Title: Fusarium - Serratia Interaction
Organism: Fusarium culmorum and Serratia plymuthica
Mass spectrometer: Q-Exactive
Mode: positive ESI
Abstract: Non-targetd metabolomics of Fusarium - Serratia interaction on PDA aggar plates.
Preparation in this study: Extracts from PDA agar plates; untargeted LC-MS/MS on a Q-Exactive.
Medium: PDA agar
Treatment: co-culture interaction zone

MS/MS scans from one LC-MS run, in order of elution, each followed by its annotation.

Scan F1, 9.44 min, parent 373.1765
167.0449;0.01 "C7H7N2O3+" / 201.2168;0.01 / 213.1033;0.02 "C13H13N2O+ loss of C7H12O4" / 225.1242;0.01 "C11H17N2O3+ loss of C9H8O2" / 241.0946;0.10 "C11H15NO5+•" / 259.1077;0.11 "C14H15N2O3+ loss of C6H10O2" / 273.1238;0.04 "C15H17N2O3+ loss of C5H8O2" / 293.7039;0.01 / 299.1736;0.01 / 327.1687;0.01 "C19H23N2O3+ loss of CH2O2" / 327.2060;0.01 / 373.1762;1.00 "precursor"
Assignment: Tentative composition C20H25N2O5+.
Structure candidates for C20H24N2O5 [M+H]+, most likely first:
CC(C)CC1OC(=O)C(Cc2c[nH]c3ccccc23)N(C)C(=O)COC1=O (in silico) 16%
something else 84%

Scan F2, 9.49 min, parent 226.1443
84.9599;0.22 / 102.9704;0.03 / 110.0602;0.04 / 124.0395;0.07 "C6H6NO2+ loss of C6H14O" / 138.0550;0.10 "C7H8NO2+ loss of C5H12O" / 139.0628;0.15 "C7H9NO2+•" / 143.9969;0.15 / 161.9702;0.02 / 162.0076;0.32 / 179.0942;0.03 / 180.0186;0.04 / 194.1178;1.00 "C11H16NO2+ loss of CH4O"
Assignment: Ion C12H20NO3+, likely [M+H]+ of C12H19NO3; structure open.

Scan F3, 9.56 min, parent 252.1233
104.1070;0.02 / 105.0699;0.05 "C8H9+ loss of C5H9NO4" / 120.0809;0.06 "C8H10N+ loss of C5H8O4" / 132.0809;0.62 "C9H10N+ loss of C4H8O4" / 134.0963;0.05 "C9H12N+ loss of C4H6O4" / 164.1071;0.16 "C10H14NO+ loss of C3H4O3" / 192.1020;1.00 "C11H14NO2+ loss of C2H4O2"
Assignment: Ion C13H18NO4+, likely [M+H]+ of C13H17NO4; structure open. Class: Carboxylic acids and derivatives.

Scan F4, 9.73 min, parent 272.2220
95.0856;0.04 "C7H11+ loss of C8H19NO3" / 109.1012;0.03 / 119.0856;0.04 / 135.1168;0.03 / 145.1012;0.02 / 161.1326;0.03 / 175.1483;0.08 "C13H19+ loss of C2H11NO3" / 177.1639;0.04 / 191.1795;0.03 / 193.1588;1.00 "C13H21O+ loss of C2H9NO2" / 201.1638;0.09 "C15H21+ loss of H9NO3" / 219.1746;0.19 "C15H23O+ loss of 2 H2O + NH3" / 237.1850;0.28 "C15H25O2+ loss of H2O + NH3" / 272.2220;0.04 "precursor"
Assignment: Ion C15H30NO3+, likely [M+NH4]+ of C15H26O3; structure open.

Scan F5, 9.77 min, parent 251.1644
95.0856;0.11 "C7H11+ loss of C8H12O3" / 97.0651;0.09 "C6H9O+ loss of C9H14O2" / 107.0856;0.08 "C8H11+ loss of C7H12O3" / 131.0859;0.08 "C10H11+ loss of C5H12O3" / 137.0961;0.07 "C9H13O+ loss of C6H10O2" / 145.1015;0.12 "C11H13+ loss of C4H10O3" / 159.1170;0.11 "C12H15+ loss of C3H8O3" / 161.1326;0.32 "C12H17+ loss of C3H6O3" / 163.1478;0.09 "C12H19+ loss of C3H4O3" / 177.1642;0.16 "C13H21+ loss of C2H2O3" / 187.1483;0.66 "C14H19+ loss of CH2O2 + H2O" / 205.1590;1.00 "C14H21O+ loss of CH2O2" / 233.1537;0.29 "C15H21O2+ loss of H2O" / 251.1643;0.33 "precursor"
Assignment: Composition C15H23O3+; not identified further.

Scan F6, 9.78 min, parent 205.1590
95.0857;0.16 "C7H11+ loss of C7H10O" / 105.0701;0.06 "C8H9+ loss of C6H12O" / 107.0857;0.09 "C8H11+ loss of C6H10O" / 119.0859;0.06 "C9H11+ loss of C5H10O" / 121.1013;0.09 "C9H13+ loss of C5H8O" / 131.0858;0.20 "C10H11+ loss of C4H10O" / 145.1012;0.36 "C11H13+ loss of C3H8O" / 147.1166;0.07 "C11H15+ loss of C3H6O" / 159.1170;0.17 "C12H15+ loss of C2H6O" / 161.1326;0.80 "C12H17+ loss of C2H4O" / 163.1480;0.17 "C12H19+ loss of C2H2O" / 177.1644;0.18 "C13H21+ loss of CO" / 187.1483;1.00 "C14H19+ loss of H2O" / 205.1589;0.80 "precursor"
Assignment: Composition C14H21O+; not identified further.

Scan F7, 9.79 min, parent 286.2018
145.1011;0.02 / 147.1169;0.03 / 161.1327;0.14 "C12H17+ loss of C3H11NO4" / 177.1641;0.08 "C13H21+ loss of C2H7NO4" / 187.1484;0.28 "C14H19+ loss of CH9NO4" / 205.1590;1.00 "C14H21O+ loss of CH7NO3" / 233.1540;0.19 "C15H21O2+ loss of 2 H2O + NH3" / 251.1644;0.46 "C15H23O3+ loss of H2O + NH3"
Assignment: Ion C15H28NO4+, likely [M+NH4]+ of C15H24O4; structure open.

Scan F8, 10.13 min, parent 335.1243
134.1022;0.01 / 147.0558;0.01 "C8H7N2O+ loss of C8H12O5" / 150.0551;0.02 "C8H8NO2+ loss of C8H11NO4" / 177.0662;0.01 "C9H9N2O2+ loss of C7H10O4" / 232.0464;0.01 / 234.1133;0.06 "C13H16NO3+ loss of C3H3NO3" / 249.1242;0.01 "C13H17N2O3+ loss of C3H2O3" / 258.8344;0.02 / 261.1236;0.09 "C14H17N2O3+ loss of C2H2O3" / 271.1082;0.01 "C15H15N2O3+ loss of CH2O2 + H2O" / 289.1190;0.12 "C15H17N2O4+ loss of CH2O2" / 291.1333;0.12 "C15H19N2O4+ loss of CO2" / 317.1132;0.10 "C16H17N2O5+ loss of H2O" / 335.1240;1.00 "precursor"
Assignment: Ion C16H19N2O6+, likely [M+H]+ of C16H18N2O6; structure open.

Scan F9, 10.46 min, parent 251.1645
81.0702;0.11 "C6H9+ loss of C9H14O3" / 93.0701;0.09 "C7H9+ loss of C8H14O3" / 95.0855;0.14 "C7H11+ loss of C8H12O3" / 105.0702;0.22 "C8H9+ loss of C7H14O3" / 119.0856;0.10 "C9H11+ loss of C6H12O3" / 131.0858;0.13 "C10H11+ loss of C5H12O3" / 145.1016;0.15 "C11H13+ loss of C4H10O3" / 147.1171;0.19 "C11H15+ loss of C4H8O3" / 159.1170;0.17 "C12H15+ loss of C3H8O3" / 177.1640;0.10 "C13H21+ loss of C2H2O3" / 187.1483;1.00 "C14H19+ loss of CH2O2 + H2O" / 205.1590;0.58 "C14H21O+ loss of CH2O2" / 233.1544;0.25 "C15H21O2+ loss of H2O" / 251.1647;0.13 "precursor"
Assignment: Ion C15H23O3+, likely [M+H]+ of C15H22O3; structure open.

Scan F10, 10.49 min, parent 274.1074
85.0287;0.07 "C4H5O2+ loss of C11H11NO2" / 130.0655;0.27 "C9H8N+ loss of C6H8O4" / 168.0812;0.24 "C12H10N+ loss of C3H6O4" / 172.0760;0.09 "C11H10NO+ loss of C4H6O3" / 190.0860;0.15 "C11H12NO2+ loss of C4H4O2" / 196.0759;0.57 "C13H10NO+ loss of C2H6O3" / 198.0918;0.07 "C13H12NO+ loss of C2H4O3" / 210.0918;0.25 "C14H12NO+ loss of CH2O2 + H2O" / 214.0866;1.00 "C13H12NO2+ loss of C2H4O2" / 232.9291;0.04 / 233.1546;0.12 / 238.0869;0.10 "C15H12NO2+ loss of 2 H2O" / 256.0979;0.09 "C15H14NO3+ loss of H2O" / 274.1058;0.18 "precursor"
Assignment: Ion C15H16NO4+, likely [M+H]+ of C15H15NO4; structure open. Class: Indoles and derivatives.

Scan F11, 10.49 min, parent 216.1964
81.0702;0.29 "C6H9+ loss of C6H17NO2" / 83.0859;0.44 "C6H11+ loss of C6H15NO2" / 93.0700;0.16 "C7H9+ loss of C5H17NO2" / 95.0856;0.21 "C7H11+ loss of C5H15NO2" / 97.0649;0.19 "C6H9O+ loss of C6H17NO" / 97.1014;0.36 "C7H13+ loss of C5H13NO2" / 107.0857;0.31 "C8H11+ loss of C4H15NO2" / 109.1015;0.11 "C8H13+ loss of C4H13NO2" / 111.0806;0.16 "C7H11O+ loss of C5H15NO" / 121.1014;0.26 "C9H13+ loss of C3H13NO2" / 125.0964;0.16 / 163.1485;1.00 "C12H19+ loss of 2 H2O + NH3" / 181.1590;0.51 "C12H21O+ loss of H2O + NH3" / 198.1861;0.24 "C12H24NO+ loss of H2O"
Assignment: Composition C12H26NO2+; not identified further.

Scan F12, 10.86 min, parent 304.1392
90.0551;0.17 "C3H8NO2+" / 98.0967;0.07 "C6H12N+" / 158.1178;1.00 "C8H16NO2+ loss of C5H6O5" / 198.1125;0.06 "C10H16NO3+ loss of C3H6O4" / 226.1074;0.05 "C11H16NO4+ loss of C2H6O3" / 244.1167;0.02 / 258.1328;0.11 "C12H20NO5+ loss of CH2O2"
Assignment: Composition C13H22NO7+; not identified further.

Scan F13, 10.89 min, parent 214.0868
80.0496;0.02 "C5H6N+ loss of C8H6O2" / 82.0291;0.16 "C4H4NO+ loss of C9H8O" / 91.0543;0.21 "C7H7+ loss of C6H5NO2" / 95.0857;0.02 / 108.0447;0.03 "C6H6NO+ loss of C7H6O" / 115.0543;0.02 "C9H7+ loss of C4H5NO2" / 141.0005;0.06 / 141.0698;0.02 "C11H9+ loss of C2H3NO2" / 149.9412;0.01 / 158.0279;0.04 / 158.0965;0.21 "C11H12N+ loss of C2O2" / 185.0838;0.02 "C12H11NO+•" / 186.0914;0.12 "C12H12NO+ loss of CO" / 214.0865;1.00 "precursor"
Assignment: Tentative composition C13H12NO2+.

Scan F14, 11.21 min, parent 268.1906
81.0701;0.55 "C6H9+ loss of C9H17NO3" / 95.0856;0.24 "C7H11+ loss of C8H15NO3" / 107.0856;0.48 "C8H11+ loss of C7H15NO3" / 109.0649;0.34 "C7H9O+ loss of C8H17NO2" / 127.0756;0.51 "C7H11O2+ loss of C8H15NO" / 145.1012;0.46 "C11H13+ loss of C4H13NO3" / 187.1479;0.58 "C14H19+ loss of CH7NO3" / 197.1324;0.33 "C15H17+ loss of H9NO3" / 203.1433;0.28 "C14H19O+ loss of CH7NO2" / 205.1591;0.39 "C14H21O+ loss of CH5NO2" / 215.1432;1.00 "C15H19O+ loss of 2 H2O + NH3" / 233.1538;0.76 "C15H21O2+ loss of H2O + NH3" / 251.1641;0.36 "C15H23O3+ loss of NH3" / 268.1898;0.32 "precursor"
Assignment: Ion C15H26NO3+, likely [M+NH4]+ of C15H22O3; structure open.

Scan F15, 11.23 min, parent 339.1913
95.0603;0.07 "C5H7N2+" / 140.0580;0.91 "C6H8N2O2+•" / 168.0527;0.28 "C7H8N2O3+•" / 179.1178;0.04 "C10H15N2O+ loss of C7H12O4" / 195.1128;0.19 "C10H15N2O2+ loss of C7H12O3" / 196.1206;0.33 "C10H16N2O2+•" / 209.1281;0.05 "C11H17N2O2+ loss of C6H10O3" / 219.1857;0.04 "C14H23N2+ loss of C3H4O5" / 224.1159;0.14 "C11H16N2O3+•" / 237.1245;0.28 "C12H17N2O3+ loss of C5H10O2" / 265.1918;0.36 "C15H25N2O2+ loss of C2H2O3" / 293.1856;1.00 "C16H25N2O3+ loss of CH2O2" / 311.1960;0.99 "C16H27N2O4+ loss of CO" / 339.1917;0.55 "precursor"
Assignment: Ion C17H27N2O5+, likely [M+H]+ of C17H26N2O5; structure open.

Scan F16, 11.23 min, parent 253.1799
81.0701;0.83 "C6H9+ loss of C9H16O3" / 93.0700;0.29 "C7H9+ loss of C8H16O3" / 95.0856;0.70 "C7H11+ loss of C8H14O3" / 107.0856;0.28 "C8H11+ loss of C7H14O3" / 109.1013;0.31 "C8H13+ loss of C7H12O3" / 119.0856;0.26 "C9H11+ loss of C6H14O3" / 143.0704;0.71 "C7H11O3+ loss of C8H14" / 157.1013;0.18 "C12H13+ loss of C3H12O3" / 179.1065;0.51 "C11H15O2+ loss of C4H10O" / 197.1171;0.59 "C11H17O3+ loss of C4H8" / 199.1478;0.32 "C15H19+ loss of 3 H2O" / 217.1590;0.23 "C15H21O+ loss of 2 H2O" / 235.1695;0.22 "C15H23O2+ loss of H2O" / 253.1789;1.00 "precursor"
Assignment: Ion C15H25O3+, likely [M+H]+ of C15H24O3; structure open.

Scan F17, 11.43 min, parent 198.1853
81.0698;0.08 "C6H9+ loss of C6H15NO" / 83.0858;0.20 "C6H11+ loss of C6H13NO" / 91.0543;1.00 "C7H7+ loss of C5H17NO" / 95.0854;0.09 "C7H11+ loss of C5H13NO" / 97.0648;0.06 "C6H9O+ loss of C6H15N" / 97.1010;0.07 "C7H13+ loss of C5H11NO" / 111.0807;0.05 "C7H11O+ loss of C5H13N" / 114.0918;0.05 "C6H12NO+ loss of C6H12" / 134.8398;0.05 / 163.1482;0.26 "C12H19+ loss of H2O + NH3" / 181.1005;0.05 / 181.1590;0.17 "C12H21O+ loss of NH3" / 193.8271;0.05 / 198.1847;0.36 "precursor"
Assignment: Composition C12H24NO+; not identified further.

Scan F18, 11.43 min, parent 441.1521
119.0494;0.55 "C8H7O+" / 305.1003;0.23 / 314.2519;0.03 / 441.1520;1.00 "precursor"
Assignment: Ion C22H26NaO8+, likely [M+Na]+ of C22H26O8; structure open.

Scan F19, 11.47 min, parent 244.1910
81.0701;0.07 "C6H9+ loss of C7H17NO3" / 83.0857;0.07 "C6H11+ loss of C7H15NO3" / 93.0701;0.03 / 95.0856;0.06 "C7H11+ loss of C6H15NO3" / 97.1013;0.05 "C7H13+ loss of C6H13NO3" / 107.0856;0.06 "C8H11+ loss of C5H15NO3" / 121.1013;0.06 "C9H13+ loss of C4H13NO3" / 163.1483;0.14 "C12H19+ loss of CH7NO3" / 173.1327;0.04 "C13H17+ loss of H9NO3" / 180.1748;0.27 "C12H22N+ loss of CH2O2 + H2O" / 181.1587;0.06 "C12H21O+ loss of CH5NO2" / 198.1855;0.05 "C12H24NO+ loss of CH2O2" / 208.1698;0.06 "C13H22NO+ loss of 2 H2O" / 226.1805;1.00 "C13H24NO2+ loss of H2O"
Assignment: Ion C13H26NO3+, likely [M+H]+ of C13H25NO3; structure open. Class: Fatty Acyls.
Structure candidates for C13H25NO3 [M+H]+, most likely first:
13-amino-13-oxotridecanoic acid, NC(=O)CCCCCCCCCCCC(=O)O (in silico) 21%
something else 79%

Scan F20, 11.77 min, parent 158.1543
102.0914;0.31 "C5H12NO+ loss of C4H8" / 106.9919;0.01 / 125.0027;0.03 / 158.1541;1.00 "precursor"
Assignment: Ion C9H20NO+, likely [M+H]+ of C9H19NO; structure open.

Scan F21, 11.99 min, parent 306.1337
117.0698;0.09 "C9H9+ loss of C7H11NO5" / 121.0649;0.03 / 145.0649;0.13 "C10H9O+ loss of C6H11NO4" / 158.0970;0.07 "C11H12N+ loss of C5H8O5" / 163.0758;0.03 / 186.0914;0.84 "C12H12NO+ loss of C4H8O4" / 218.1175;0.10 "C13H16NO2+ loss of C3H4O3" / 246.1127;1.00 "C14H16NO3+ loss of C2H4O2" / 306.1331;0.09 "precursor"
Assignment: Ion C16H20NO5+, likely [M+H]+ of C16H19NO5; structure open. Class: Carboxylic acids and derivatives.
Structure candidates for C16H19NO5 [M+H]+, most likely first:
COC(=O)C1CCC(=O)N1C(Cc1ccccc1)C(=O)OC (in silico) 11%
something else 89%

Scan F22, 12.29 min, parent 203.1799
81.0702;0.05 "C6H9+ loss of C9H14" / 93.0700;0.08 "C7H9+ loss of C8H14" / 95.0857;0.47 "C7H11+ loss of C8H12" / 105.0701;0.18 "C8H9+ loss of C7H14" / 107.0856;0.20 "C8H11+ loss of C7H12" / 109.1013;0.33 "C8H13+ loss of C7H10" / 119.0856;0.26 "C9H11+ loss of C6H12" / 121.1012;0.14 "C9H13+ loss of C6H10" / 123.1170;0.05 "C9H15+ loss of C6H8" / 133.1012;0.30 "C10H13+ loss of C5H10" / 147.1170;0.30 "C11H15+ loss of C4H8" / 161.1327;0.29 "C12H17+ loss of C3H6" / 162.0075;0.05 / 203.1796;1.00 "precursor"
Assignment: Composition C15H23+; not identified further.

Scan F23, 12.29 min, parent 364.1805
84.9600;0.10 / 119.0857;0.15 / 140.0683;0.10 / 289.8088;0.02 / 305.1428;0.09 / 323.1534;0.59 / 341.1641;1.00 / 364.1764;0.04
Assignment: Not annotated.

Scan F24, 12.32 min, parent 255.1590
95.0856;0.05 "C7H11+ loss of C7H12O4" / 109.1012;0.14 "C8H13+ loss of C6H10O4" / 111.0805;0.02 / 125.0961;0.04 / 135.0806;0.04 / 137.0963;0.06 "C9H13O+ loss of C5H10O3" / 139.0753;0.10 "C8H11O2+ loss of C6H12O2" / 149.1327;0.10 "C11H17+ loss of C3H6O4" / 151.1483;0.11 "C11H19+ loss of C3H4O4" / 167.1432;0.08 "C11H19O+ loss of C3H4O3" / 191.1431;0.04 / 193.1589;0.03 / 195.1380;1.00 "C12H19O2+ loss of C2H4O2" / 255.1591;0.10 "precursor"
Assignment: Composition C14H23O4+; not identified further.

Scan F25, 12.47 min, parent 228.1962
81.0701;0.44 "C6H9+ loss of C7H17NO2" / 83.0857;0.35 "C6H11+ loss of C7H15NO2" / 95.0856;1.00 "C7H11+ loss of C6H15NO2" / 97.1014;0.26 "C7H13+ loss of C6H13NO2" / 109.1013;0.70 "C8H13+ loss of C5H13NO2" / 111.0806;0.11 "C7H11O+ loss of C6H15NO" / 119.0858;0.20 "C9H11+ loss of C4H15NO2" / 133.1013;0.24 "C10H13+ loss of C3H13NO2" / 137.0965;0.13 / 147.1170;0.14 "C11H15+ loss of C2H11NO2" / 175.1483;0.77 "C13H19+ loss of 2 H2O + NH3" / 193.1592;0.29 "C13H21O+ loss of H2O + NH3" / 211.1694;0.12 "C13H23O2+ loss of NH3" / 228.1958;0.17 "precursor"
Assignment: Composition C13H26NO2+; not identified further. Class: Fatty Acyls.

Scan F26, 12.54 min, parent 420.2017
81.0338;0.06 "C5H5O+" / 83.0495;0.04 / 111.0442;0.04 / 119.0493;1.00 "C8H7O+" / 129.0545;0.07 "C6H9O3+" / 137.0599;0.06 "C8H9O2+" / 147.0643;0.03 / 265.1068;0.15 "C14H17O5+ loss of C8H13NO2" / 283.1177;0.36 "C14H19O6+ loss of C8H11NO"
Assignment: Ion C22H30NO7+, likely [M+NH4]+ of C22H26O7; structure open.

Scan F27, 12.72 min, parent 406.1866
101.0596;0.17 "C5H9O2+" / 147.0445;0.02 / 219.1008;0.02 / 246.1122;0.03 / 288.1232;0.27 "C16H18NO4+ loss of C5H10O3" / 388.1259;0.03 / 388.1760;1.00 "C21H26NO6+ loss of H2O" / 406.1837;0.11 "precursor"
Assignment: Ion C21H28NO7+, likely [M+H]+ of C21H27NO7; structure open.

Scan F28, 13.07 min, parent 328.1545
96.0446;0.19 "C5H6NO+" / 103.0545;0.12 "C8H7+" / 131.0495;0.07 "C9H7O+ loss of C10H15NO3" / 184.0765;0.05 "C12H10NO+ loss of C7H12O3" / 198.0910;0.28 "C13H12NO+ loss of C6H10O3" / 212.1071;0.10 "C14H14NO+ loss of C5H8O3" / 226.0870;0.05 "C14H12NO2+ loss of C5H10O2" / 226.1590;0.06 "C16H20N+ loss of C3H2O4" / 244.0968;0.90 "C14H14NO3+ loss of C5H8O" / 254.1547;0.27 "C17H20NO+ loss of C2H2O3" / 272.1650;0.06 "C17H22NO2+ loss of C2O2" / 282.1477;0.24 "C18H20NO2+ loss of CH2O2" / 300.1590;1.00 "C18H22NO3+ loss of CO" / 328.1557;0.10 "precursor"
Assignment: Composition C19H22NO4+; not identified further.

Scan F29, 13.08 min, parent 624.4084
86.0965;0.33 "C5H12N+" / 181.1335;0.40 "C10H17N2O+" / 209.1285;0.21 "C11H17N2O2+" / 225.1964;0.22 "C13H25N2O+" / 282.1811;1.00 "C14H24N3O3+" / 310.1758;0.39 "C15H24N3O4+" / 322.2123;0.19 "C17H28N3O3+" / 350.2440;0.18 "C19H32N3O3+" / 378.2390;0.20 "C20H32N3O4+" / 423.2601;0.17 "C21H35N4O5+" / 494.2973;0.26 "C24H40N5O6+ loss of C6H14N2O" / 579.3868;0.26 "C29H51N6O6+ loss of CH3NO" / 589.3712;0.23 "C30H49N6O6+ loss of H2O + NH3" / 607.3815;0.26 "C30H51N6O7+ loss of NH3"
Assignment: Ion C30H54N7O7+, likely [M+NH4]+ of C30H50N6O7; structure open.
Structure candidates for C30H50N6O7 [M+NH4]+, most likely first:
fusahexin, CC(C)CC1NC(=O)C(C)NC(=O)C(CC(C)C)NC(=O)C(CC(C)C)NC(=O)C2CCC3OC(C)C(NC1=O)C(=O)N32 23%
something else 77%

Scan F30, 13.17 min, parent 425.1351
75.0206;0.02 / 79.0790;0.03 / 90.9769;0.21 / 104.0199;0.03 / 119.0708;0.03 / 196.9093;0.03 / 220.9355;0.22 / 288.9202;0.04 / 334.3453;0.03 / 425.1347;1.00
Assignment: Unassigned.

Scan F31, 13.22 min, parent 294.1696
96.0443;0.08 "C5H6NO+ loss of C11H18O3" / 110.0601;0.03 / 136.1125;0.03 / 154.0505;0.16 "C7H8NO3+ loss of C9H16O" / 164.1074;0.28 "C10H14NO+ loss of C6H10O3" / 180.1026;0.04 "C10H14NO2+ loss of C6H10O2" / 182.1182;0.04 / 192.1019;0.11 "C11H14NO2+ loss of C5H10O2" / 210.1127;1.00 "C11H16NO3+ loss of C5H8O" / 220.1705;0.25 "C14H22NO+ loss of C2H2O3" / 238.1813;0.03 / 248.1646;0.41 "C15H22NO2+ loss of CH2O2" / 266.1750;0.90 "C15H24NO3+ loss of CO" / 294.1699;0.17 "precursor"
Assignment: Composition C16H24NO4+; not identified further. Class: Carboxylic acids and derivatives.

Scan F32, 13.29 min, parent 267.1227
81.0338;0.05 "C5H5O+ loss of C9H14O4" / 83.0494;0.14 "C5H7O+ loss of C9H12O4" / 85.0286;0.13 "C4H5O2+ loss of C10H14O3" / 87.0442;0.02 / 91.0391;0.07 "C3H7O3+ loss of C11H12O2" / 91.0542;0.05 "C7H7+ loss of C7H12O5" / 93.0700;0.35 "C7H9+ loss of C7H10O5" / 99.0442;0.03 / 105.0700;0.09 "C8H9+ loss of C6H10O5" / 111.0441;0.12 "C6H7O2+ loss of C8H12O3" / 121.0649;1.00 "C8H9O+ loss of C6H10O4" / 129.0547;0.13 "C6H9O3+ loss of C8H10O2" / 147.0651;0.11 "C6H11O4+ loss of C8H8O"
Assignment: Composition C14H19O5+; not identified further.

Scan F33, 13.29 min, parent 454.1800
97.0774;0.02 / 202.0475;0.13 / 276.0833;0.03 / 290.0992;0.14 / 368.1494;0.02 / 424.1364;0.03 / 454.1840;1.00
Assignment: Not annotated.
